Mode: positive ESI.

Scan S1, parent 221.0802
Mz:69.0334, rel_int:26, annotation:C4H5O+
Mz:111.0438, rel_int:46, annotation:C6H7O2+
Mz:120.0442, rel_int:19
Mz:133.0645, rel_int:5, annotation:C9H9O+ (C3H4O3 lost)
Mz:138.0547, rel_int:6
Mz:146.0000, rel_int:7
Mz:175.0747, rel_int:7, annotation:C11H11O2+ (CH2O2 lost)
Mz:193.0857, rel_int:9, annotation:C11H13O3+ (CO lost)
Mz:203.0688, rel_int:6
Mz:221.0803, rel_int:100, annotation:precursor
ID: Ion formula C12H13O4+; adduct and structure open. Retention 3.2 min.

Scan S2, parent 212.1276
Mz:57.0700, rel_int:4, annotation:C4H9+
Mz:152.1066, rel_int:12, annotation:C9H14NO+ (C2H4O2 lost)
Mz:156.0651, rel_int:6, annotation:C7H10NO3+ (C4H8 lost)
Mz:167.1062, rel_int:8, annotation:C10H15O2+ (CH3NO lost)
Mz:180.1014, rel_int:55, annotation:C10H14NO2+ (CH4O lost)
Mz:181.1049, rel_int:3
Mz:184.1326, rel_int:3, annotation:C10H18NO2+ (CO lost)
Mz:185.1169, rel_int:5, annotation:C10H17O3+ (HCN lost)
Mz:194.1170, rel_int:3, annotation:C11H16NO2+ (H2O lost)
Mz:212.1275, rel_int:100, annotation:precursor
ID: Ion formula C11H18NO3+; adduct and structure open. Retention 3.2 min.

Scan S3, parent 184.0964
Mz:97.0646, rel_int:4, annotation:C6H9O+ (C3H5NO2 lost)
Mz:121.0645, rel_int:4, annotation:C8H9O+ (CH5NO2 lost)
Mz:125.0594, rel_int:32, annotation:C7H9O2+ (C2H5NO lost)
Mz:139.0750, rel_int:44, annotation:C8H11O2+ (CH3NO lost)
Mz:142.0496, rel_int:3, annotation:C6H8NO3+ (C3H6 lost)
Mz:142.0859, rel_int:3, annotation:C7H12NO2+ (C2H2O lost)
Mz:157.0855, rel_int:5, annotation:C8H13O3+ (HCN lost)
Mz:166.0858, rel_int:11, annotation:C9H12NO2+ (H2O lost)
Mz:167.0699, rel_int:24, annotation:C9H11O3+ (NH3 lost)
Mz:184.0964, rel_int:100, annotation:precursor
ID: Ion formula C9H14NO3+; adduct and structure open. Retention 3.3 min.

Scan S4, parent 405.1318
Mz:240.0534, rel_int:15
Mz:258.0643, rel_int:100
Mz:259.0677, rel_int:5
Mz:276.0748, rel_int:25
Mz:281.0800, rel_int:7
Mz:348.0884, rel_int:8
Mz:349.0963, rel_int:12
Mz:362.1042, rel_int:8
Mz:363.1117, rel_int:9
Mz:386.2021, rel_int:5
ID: No confident match or formula. Retention 3.3 min.

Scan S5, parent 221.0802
Mz:69.0334, rel_int:27, annotation:C4H5O+
Mz:111.0438, rel_int:45, annotation:C6H7O2+
Mz:133.1009, rel_int:7, annotation:C10H13+ (C2O4 lost)
Mz:161.0957, rel_int:10
Mz:175.0749, rel_int:12, annotation:C11H11O2+ (CH2O2 lost)
Mz:175.1110, rel_int:11
Mz:177.1270, rel_int:6
Mz:193.0853, rel_int:9, annotation:C11H13O3+ (CO lost)
Mz:203.0697, rel_int:10, annotation:C12H11O3+ (H2O lost)
Mz:221.0803, rel_int:100, annotation:precursor
ID: Ion formula C12H13O4+; adduct and structure open. Retention 3.4 min.

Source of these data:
Organism: Alternaria
Instrument: Q Exactive
Preparation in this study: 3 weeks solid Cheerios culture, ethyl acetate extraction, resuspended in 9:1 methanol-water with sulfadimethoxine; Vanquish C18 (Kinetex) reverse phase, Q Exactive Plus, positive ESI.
Material: fungal culture extract
Method: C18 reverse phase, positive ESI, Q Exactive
Extract: ethyl acetate
Time: 3 weeks
Project: Chemical and Genetic Fungal Diversity
MassIVE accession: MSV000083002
